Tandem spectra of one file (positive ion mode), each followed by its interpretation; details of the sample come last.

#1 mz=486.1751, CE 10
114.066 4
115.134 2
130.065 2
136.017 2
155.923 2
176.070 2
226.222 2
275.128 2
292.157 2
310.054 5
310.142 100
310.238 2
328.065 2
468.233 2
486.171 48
C23H29NNaO9+; most likely C23H29NO9 as [M+Na]+. No structure assigned. Likely class: Organooxygen compounds. This ion alone may not settle the call. Confidence 0.91.
Annotated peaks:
- 310.054: C11H13NNaO8+ (loss of C12H16O)
- 310.142: C17H21NNaO3+ (loss of C6H8O6)
- 486.171: C23H29NNaO9+ (precursor)

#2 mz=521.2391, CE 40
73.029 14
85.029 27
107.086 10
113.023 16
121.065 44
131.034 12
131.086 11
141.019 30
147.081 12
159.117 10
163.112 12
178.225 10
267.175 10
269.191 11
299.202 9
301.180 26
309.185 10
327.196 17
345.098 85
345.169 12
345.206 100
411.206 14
C27H37O10+; most likely C27H36O10 as [M+H]+. No structure assigned. Confidence 0.96.
Annotated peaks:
- 73.029: C3H5O2+
- 85.029: C4H5O2+
- 107.086: C8H11+
- 113.023: C5H5O3+
- 121.065: C8H9O+
- 131.034: C5H7O4+
- 131.086: C10H11+
- 141.019: C6H5O4+
- 147.081: C10H11O+
- 159.117: C12H15+
- 163.112: C11H15O+
- 267.175: C19H23O+
- 269.191: C19H25O+
- 299.202: C20H27O2+
- 301.180: C19H25O3+
- 309.185: C21H25O2+
- 327.196: C21H27O3+ (loss of C6H10O7)
- 345.098: C18H17O7+ (loss of C9H20O3)
- 345.206: C21H29O4+ (loss of C6H8O6)

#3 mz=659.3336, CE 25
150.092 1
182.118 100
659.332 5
The ion is C38H47N2O8+. Likely class: Carboxylic acids and derivatives. Confidence 0.93.
Annotated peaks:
- 182.118: C10H16NO2+
- 659.332: C38H47N2O8+ (precursor)

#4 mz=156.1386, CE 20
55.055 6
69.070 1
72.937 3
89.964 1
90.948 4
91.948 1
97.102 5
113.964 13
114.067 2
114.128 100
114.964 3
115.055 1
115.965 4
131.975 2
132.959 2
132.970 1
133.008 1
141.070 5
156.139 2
The ion is C9H18NO+. Confidence 0.98.
Candidates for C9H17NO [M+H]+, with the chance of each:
- C=CCCCCCNC(C)=O (in silico) 0.15
- something else 0.85
Annotated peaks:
- 55.055: C4H7+ (loss of C5H11NO)
- 97.102: C7H13+ (loss of C2H5NO)
- 114.128: C7H16N+ (loss of C2H2O)
- 156.139: C9H18NO+ (precursor)

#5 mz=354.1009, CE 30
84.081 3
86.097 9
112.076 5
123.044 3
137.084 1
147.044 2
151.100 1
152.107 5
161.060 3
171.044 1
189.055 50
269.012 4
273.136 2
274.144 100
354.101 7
C16H20NO6S+; most likely C16H19NO6S as [M+H]+. No structure assigned. Confidence 0.96.
Candidates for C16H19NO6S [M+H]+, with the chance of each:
- O=C(C=CC=Cc1ccc(O)c(OS(=O)(=O)O)c1)N1CCCCC1 (in silico) 0.08
- O=C(C=CC=Cc1ccc(OS(=O)(=O)O)c(O)c1)N1CCCCC1 (in silico) 0.07
- something else 0.85
Annotated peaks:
- 86.097: C5H12N+
- 112.076: C6H10NO+
- 152.107: C9H14NO+
- 189.055: C11H9O3+ (loss of C5H11NO3S)
- 274.144: C16H20NO3+ (loss of SO3)
- 354.101: C16H20NO6S+ (precursor)

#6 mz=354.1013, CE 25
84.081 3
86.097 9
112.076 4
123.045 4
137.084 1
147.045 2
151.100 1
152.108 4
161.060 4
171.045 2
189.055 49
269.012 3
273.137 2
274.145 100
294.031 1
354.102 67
C16H20NO6S+; most likely C16H19NO6S as [M+H]+. No structure assigned. Confidence 0.96.
Candidates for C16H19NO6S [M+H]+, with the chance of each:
- O=C(C=CC=Cc1ccc(O)c(OS(=O)(=O)O)c1)N1CCCCC1 (in silico) 0.08
- O=C(C=CC=Cc1ccc(OS(=O)(=O)O)c(O)c1)N1CCCCC1 (in silico) 0.07
- something else 0.85
Annotated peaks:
- 86.097: C5H12N+
- 112.076: C6H10NO+
- 152.108: C9H14NO+
- 161.060: C10H9O2+ (loss of C6H11NO4S)
- 189.055: C11H9O3+ (loss of C5H11NO3S)
- 274.145: C16H20NO3+ (loss of SO3)
- 354.102: C16H20NO6S+ (precursor)

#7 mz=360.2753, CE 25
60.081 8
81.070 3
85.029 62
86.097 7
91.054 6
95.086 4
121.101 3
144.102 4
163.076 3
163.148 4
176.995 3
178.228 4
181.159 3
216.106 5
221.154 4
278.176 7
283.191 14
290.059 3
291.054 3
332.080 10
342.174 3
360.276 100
Lipid: CAR 12:0;O (C19H37NO5, [M+H]+).
Annotated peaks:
- 60.081: C3H10N+
- 81.070: C6H9+
- 85.029: C4H5O2+
- 86.097: C5H12N+
- 91.054: C7H7+
- 95.086: C7H11+
- 121.101: C9H13+
- 144.102: C7H14NO2+
- 163.076: C10H11O2+ (loss of C9H27NO3)
- 163.148: C12H19+ (loss of C7H19NO5)
- 181.159: C12H21O+ (loss of C7H17NO4)
- 283.191: C16H27O4+ (loss of C3H11NO)
- 360.276: C19H38NO5+ (precursor)

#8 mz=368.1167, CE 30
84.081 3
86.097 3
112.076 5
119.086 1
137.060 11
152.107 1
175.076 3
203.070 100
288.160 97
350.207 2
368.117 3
C17H22NO6S+; most likely C17H21NO6S as [M+H]+. No structure assigned. Confidence 0.99.
Candidates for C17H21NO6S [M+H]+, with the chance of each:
- COc1cc(C=CC=CC(=O)N2CCCCC2)ccc1OS(=O)(=O)O (in silico) 0.21
- something else 0.79
Annotated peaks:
- 112.076: C6H10NO+
- 137.060: C8H9O2+
- 203.070: C12H11O3+ (loss of C5H11NO3S)
- 288.160: C17H22NO3+ (loss of SO3)
- 368.117: C17H22NO6S+ (precursor)

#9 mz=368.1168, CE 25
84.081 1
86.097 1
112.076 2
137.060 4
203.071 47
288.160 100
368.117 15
C17H22NO6S+; most likely C17H21NO6S as [M+H]+. No structure assigned. Confidence 0.99.
Candidates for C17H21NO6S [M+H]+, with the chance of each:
- COc1cc(C=CC=CC(=O)N2CCCCC2)ccc1OS(=O)(=O)O (in silico) 0.21
- something else 0.79
Annotated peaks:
- 203.071: C12H11O3+ (loss of C5H11NO3S)
- 288.160: C17H22NO3+ (loss of SO3)
- 368.117: C17H22NO6S+ (precursor)

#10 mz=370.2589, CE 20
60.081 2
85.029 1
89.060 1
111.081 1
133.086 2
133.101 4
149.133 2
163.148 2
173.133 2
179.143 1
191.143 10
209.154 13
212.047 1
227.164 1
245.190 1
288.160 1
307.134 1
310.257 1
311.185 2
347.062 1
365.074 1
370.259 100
The ion is C20H36NO5+. Likely class: Fatty Acyls. Confidence 0.95.
Annotated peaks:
- 60.081: C3H10N+
- 85.029: C4H5O2+
- 111.081: C7H11O+
- 133.101: C10H13+
- 149.133: C11H17+
- 163.148: C12H19+
- 173.133: C13H17+ (loss of C7H19NO5)
- 179.143: C12H19O+ (loss of C8H17NO4)
- 191.143: C13H19O+ (loss of C7H17NO4)
- 209.154: C13H21O2+ (loss of C7H15NO3)
- 227.164: C13H23O3+ (loss of C7H13NO2)
- 245.190: C17H25O+ (loss of C3H11NO4)
- 311.185: C17H27O5+ (loss of C3H9N)
- 370.259: C20H36NO5+ (precursor)

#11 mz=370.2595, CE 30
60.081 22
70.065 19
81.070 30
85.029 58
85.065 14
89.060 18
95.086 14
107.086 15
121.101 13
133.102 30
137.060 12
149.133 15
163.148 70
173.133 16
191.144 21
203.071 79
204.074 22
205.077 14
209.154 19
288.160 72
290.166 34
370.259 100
[M+H]+ of CAR 13:2;O, C20H35NO5 (rule-based lipid annotation).
Annotated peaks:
- 60.081: C3H10N+
- 70.065: C4H8N+
- 81.070: C6H9+
- 85.029: C4H5O2+
- 85.065: C5H9O+
- 95.086: C7H11+
- 107.086: C8H11+
- 121.101: C9H13+
- 133.102: C10H13+
- 137.060: C8H9O2+
- 149.133: C11H17+
- 163.148: C12H19+
- 173.133: C13H17+ (loss of C7H19NO5)
- 191.144: C13H19O+ (loss of C7H17NO4)
- 203.071: C12H11O3+ (loss of C8H25NO2)
- 209.154: C13H21O2+ (loss of C7H15NO3)
- 370.259: C20H36NO5+ (precursor)

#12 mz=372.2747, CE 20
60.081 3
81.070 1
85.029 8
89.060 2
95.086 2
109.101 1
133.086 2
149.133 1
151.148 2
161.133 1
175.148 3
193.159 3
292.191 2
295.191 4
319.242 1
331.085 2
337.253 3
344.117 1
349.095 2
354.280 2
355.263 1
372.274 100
Fragments are those of a acylcarnitine. Mass fits CAR 13:1;O, C20H37NO5, as [M+H]+. The places of the oxygens and of any double bond are not determined.
Annotated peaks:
- 60.081: C3H10N+
- 81.070: C6H9+
- 85.029: C4H5O2+
- 95.086: C7H11+
- 109.101: C8H13+
- 149.133: C11H17+
- 151.148: C11H19+
- 161.133: C12H17+
- 175.148: C13H19+ (loss of C7H19NO5)
- 193.159: C13H21O+ (loss of C7H17NO4)
- 292.191: C17H26NO3+ (loss of C3H12O2)
- 295.191: C17H27O4+ (loss of C3H11NO)
- 372.274: C20H38NO5+ (precursor)

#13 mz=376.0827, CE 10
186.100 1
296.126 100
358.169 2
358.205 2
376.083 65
C16H19NNaO6S+; most likely C16H19NO6S as [M+Na]+. No structure assigned. This ion alone may not settle the call. Confidence 0.93.
Annotated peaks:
- 296.126: C16H19NNaO3+ (loss of SO3)
- 376.083: C16H19NNaO6S+ (precursor)

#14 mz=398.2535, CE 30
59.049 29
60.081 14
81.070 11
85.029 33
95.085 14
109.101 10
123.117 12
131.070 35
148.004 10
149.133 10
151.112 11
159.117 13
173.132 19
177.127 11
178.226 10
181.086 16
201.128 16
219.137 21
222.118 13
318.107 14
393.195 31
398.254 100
CAR 14:3;O2, C21H35NO6, [M+H]+; acylcarnitine by its class-specific fragments.
Annotated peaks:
- 59.049: C3H7O+
- 60.081: C3H10N+
- 81.070: C6H9+
- 85.029: C4H5O2+
- 95.085: C7H11+
- 109.101: C8H13+
- 123.117: C9H15+
- 131.070: C6H11O3+
- 149.133: C11H17+
- 151.112: C10H15O+
- 159.117: C12H15+
- 173.132: C13H17+
- 177.127: C12H17O+
- 181.086: C10H13O3+
- 201.128: C14H17O+ (loss of C7H19NO5)
- 219.137: C14H19O2+ (loss of C7H17NO4)
- 398.254: C21H36NO6+ (precursor)

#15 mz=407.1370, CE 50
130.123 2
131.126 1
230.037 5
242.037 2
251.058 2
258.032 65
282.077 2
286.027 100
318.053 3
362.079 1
[M+H]+ of Amlodipine metabolite M9 (C20H23ClN2O5); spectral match. Clc1ccccc1-c1c(C(=O)OC)c(C)nc(COCCN)c1C(=O)OCC. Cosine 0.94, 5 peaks.
Annotated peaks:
- 230.037: C13H9ClNO+ (loss of C7H15NO4)
- 251.058: C12H12ClN2O2+ (loss of C8H12O3)
- 258.032: C14H9ClNO2+ (loss of C6H15NO3)

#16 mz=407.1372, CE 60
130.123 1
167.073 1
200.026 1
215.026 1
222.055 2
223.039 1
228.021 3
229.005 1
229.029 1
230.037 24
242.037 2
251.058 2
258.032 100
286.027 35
Level 2: Amlodipine metabolite M9 | C20H23ClN2O5 | [M+H]+ | c1(C(=O)OC)c(C)nc(COCCN)c(C(=O)OCC)c1-c1ccccc1Cl. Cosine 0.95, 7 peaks.
Annotated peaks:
- 215.026: C13H8ClO+ (loss of C7H16N2O4)
- 222.055: C14H8NO2+ (loss of C6H16ClNO3)
- 228.021: C13H7ClNO+ (loss of C7H17NO4)
- 230.037: C13H9ClNO+ (loss of C7H15NO4)
- 251.058: C12H12ClN2O2+ (loss of C8H12O3)
- 258.032: C14H9ClNO2+ (loss of C6H15NO3)

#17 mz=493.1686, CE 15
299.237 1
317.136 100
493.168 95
The ion is C22H30NaO11+. Confidence 0.90.
Annotated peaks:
- 317.136: C16H22NaO5+ (loss of C6H8O6)
- 493.168: C22H30NaO11+ (precursor)

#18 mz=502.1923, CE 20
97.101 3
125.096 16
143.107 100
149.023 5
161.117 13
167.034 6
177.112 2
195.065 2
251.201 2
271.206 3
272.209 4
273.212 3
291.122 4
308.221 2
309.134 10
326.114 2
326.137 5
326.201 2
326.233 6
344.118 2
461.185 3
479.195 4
C22H32NO12+; most likely C22H28O12 as [M+NH4]+. No structure assigned. Likely class: Organooxygen compounds. Confidence 0.98.
Annotated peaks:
- 125.096: C8H13O+
- 143.107: C8H15O2+
- 149.023: C8H5O3+
- 161.117: C8H17O3+
- 167.034: C8H7O4+
- 291.122: C16H19O5+
- 309.134: C16H21O6+ (loss of C6H11NO6)

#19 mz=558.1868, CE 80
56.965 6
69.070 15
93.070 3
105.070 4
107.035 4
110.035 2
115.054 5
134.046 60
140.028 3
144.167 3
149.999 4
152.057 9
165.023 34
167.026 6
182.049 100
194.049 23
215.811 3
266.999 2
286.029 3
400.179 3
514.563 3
The ion is C22H32N5O10S+. Confidence 0.94.
Annotated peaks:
- 69.070: C5H9+
- 115.054: C9H7+
- 134.046: C5H4N5+
- 165.023: C6H5N4S+
- 182.049: C6H8N5S+

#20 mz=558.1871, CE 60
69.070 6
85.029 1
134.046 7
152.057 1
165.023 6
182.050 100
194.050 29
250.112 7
The ion is C22H32N5O10S+. Confidence 0.94.
Annotated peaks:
- 69.070: C5H9+
- 134.046: C5H4N5+
- 165.023: C6H5N4S+
- 182.050: C6H8N5S+
- 194.050: C7H8N5S+
- 250.112: C11H16N5S+

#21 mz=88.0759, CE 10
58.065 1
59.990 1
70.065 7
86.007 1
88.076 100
C4H10NO+; most likely C4H9NO as [M+H]+. No structure assigned. Confidence 0.92.
Candidates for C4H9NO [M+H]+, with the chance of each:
- 2-(1-Aziridinyl)ethanol, OCCN1CC1 0.25
- (1-methylaziridin-2-yl)methanol, CN1CC1CO 0.06
- 1-(methylamino)prop-2-en-1-ol, C=CC(O)NC 0.05
- something else 0.64
Annotated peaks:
- 58.065: C3H8N+ (loss of CH2O)
- 70.065: C4H8N+ (loss of H2O)
- 88.076: C4H10NO+ (precursor)

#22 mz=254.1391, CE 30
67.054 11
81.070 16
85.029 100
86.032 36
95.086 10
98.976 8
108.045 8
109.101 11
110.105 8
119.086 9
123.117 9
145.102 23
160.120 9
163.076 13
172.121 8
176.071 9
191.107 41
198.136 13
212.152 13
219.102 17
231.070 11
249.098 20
C13H20NO4+; most likely C13H16O4 as [M+NH4]+. No structure assigned. Confidence 0.94.
Annotated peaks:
- 67.054: C5H7+ (loss of C8H13NO4)
- 81.070: C6H9+ (loss of C7H11NO4)
- 85.029: C4H5O2+ (loss of C9H15NO2)
- 95.086: C7H11+ (loss of C6H9NO4)
- 109.101: C8H13+ (loss of C5H7NO4)
- 119.086: C9H11+ (loss of C4H9NO4)
- 123.117: C9H15+ (loss of C4H5NO4)
- 145.102: C11H13+ (loss of C2H7NO4)
- 163.076: C10H11O2+ (loss of C3H9NO2)
- 176.071: C10H10NO2+ (loss of C3H10O2)
- 191.107: C12H15O2+ (loss of CH5NO2)
- 219.102: C13H15O3+ (loss of H2O + NH3)

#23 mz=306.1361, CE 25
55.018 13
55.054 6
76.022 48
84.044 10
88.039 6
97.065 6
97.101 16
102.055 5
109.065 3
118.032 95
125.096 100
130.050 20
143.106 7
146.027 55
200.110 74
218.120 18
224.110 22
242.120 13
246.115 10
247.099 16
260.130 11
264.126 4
C13H24NO5S+; most likely C13H23NO5S as [M+H]+. No structure assigned. Confidence 0.97.
Annotated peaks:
- 55.018: C3H3O+
- 55.054: C4H7+
- 76.022: C2H6NS+
- 84.044: C4H6NO+
- 88.039: C3H6NO2+
- 97.065: C6H9O+
- 97.101: C7H13+
- 102.055: C4H8NO2+
- 118.032: C4H8NOS+ (loss of C9H16O4)
- 125.096: C8H13O+ (loss of C5H11NO4S)
- 130.050: C5H8NO3+ (loss of C8H16O2S)
- 143.106: C8H15O2+ (loss of C5H9NO3S)
- 146.027: C5H8NO2S+ (loss of C8H16O3)
- 200.110: C10H18NOS+ (loss of C3H6O4)
- 218.120: C10H20NO2S+ (loss of C3H4O3)

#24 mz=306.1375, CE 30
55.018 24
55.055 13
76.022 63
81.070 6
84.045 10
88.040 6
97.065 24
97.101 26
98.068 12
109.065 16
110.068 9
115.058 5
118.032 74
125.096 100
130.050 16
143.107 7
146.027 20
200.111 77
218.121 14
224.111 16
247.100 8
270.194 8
The ion is C13H24NO5S+. Likely class: Carboxylic acids and derivatives. Confidence 0.97.
Annotated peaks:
- 55.018: C3H3O+
- 55.055: C4H7+
- 76.022: C2H6NS+
- 81.070: C6H9+
- 84.045: C4H6NO+
- 88.040: C3H6NO2+
- 97.065: C6H9O+
- 97.101: C7H13+
- 109.065: C7H9O+ (loss of C6H15NO4S)
- 115.058: C6H11S+ (loss of C7H13NO5)
- 118.032: C4H8NOS+ (loss of C9H16O4)
- 125.096: C8H13O+ (loss of C5H11NO4S)
- 130.050: C5H8NO3+ (loss of C8H16O2S)
- 143.107: C8H15O2+ (loss of C5H9NO3S)
- 146.027: C5H8NO2S+ (loss of C8H16O3)
- 200.111: C10H18NOS+ (loss of C3H6O4)
- 218.121: C10H20NO2S+ (loss of C3H4O3)
- 224.111: C12H18NOS+ (loss of CH6O4)
- 247.100: C11H19O4S+ (loss of C2H5NO)

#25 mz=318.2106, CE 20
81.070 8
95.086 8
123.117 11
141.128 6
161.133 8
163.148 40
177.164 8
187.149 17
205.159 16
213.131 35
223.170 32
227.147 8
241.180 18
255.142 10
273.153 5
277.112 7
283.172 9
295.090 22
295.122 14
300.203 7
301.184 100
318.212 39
The ion is C16H32NO3S+. Confidence 0.94.
Annotated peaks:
- 81.070: C6H9+
- 95.086: C7H11+
- 123.117: C9H15+ (loss of C7H17NO3S)
- 141.128: C9H17O+ (loss of C7H15NO2S)
- 161.133: C12H17+ (loss of C4H15NO3S)
- 163.148: C12H19+ (loss of C4H13NO3S)
- 177.164: C13H21+ (loss of C3H11NO3S)
- 187.149: C14H19+ (loss of C2H13NO3S)
- 205.159: C14H21O+ (loss of C2H11NO2S)
- 213.131: C12H21OS+ (loss of C4H11NO2)
- 223.170: C14H23O2+ (loss of C2H9NOS)
- 227.147: C13H23OS+ (loss of C3H9NO2)
- 241.180: C14H25O3+ (loss of C2H7NS)
- 255.142: C14H23O2S+ (loss of C2H9NO)
- 273.153: C14H25O3S+ (loss of C2H7N)
- 283.172: C16H27O2S+ (loss of H2O + NH3)
- 301.184: C16H29O3S+ (loss of NH3)
- 318.212: C16H32NO3S+ (precursor)

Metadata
Organism listed for the study: Homo sapiens
Dataset: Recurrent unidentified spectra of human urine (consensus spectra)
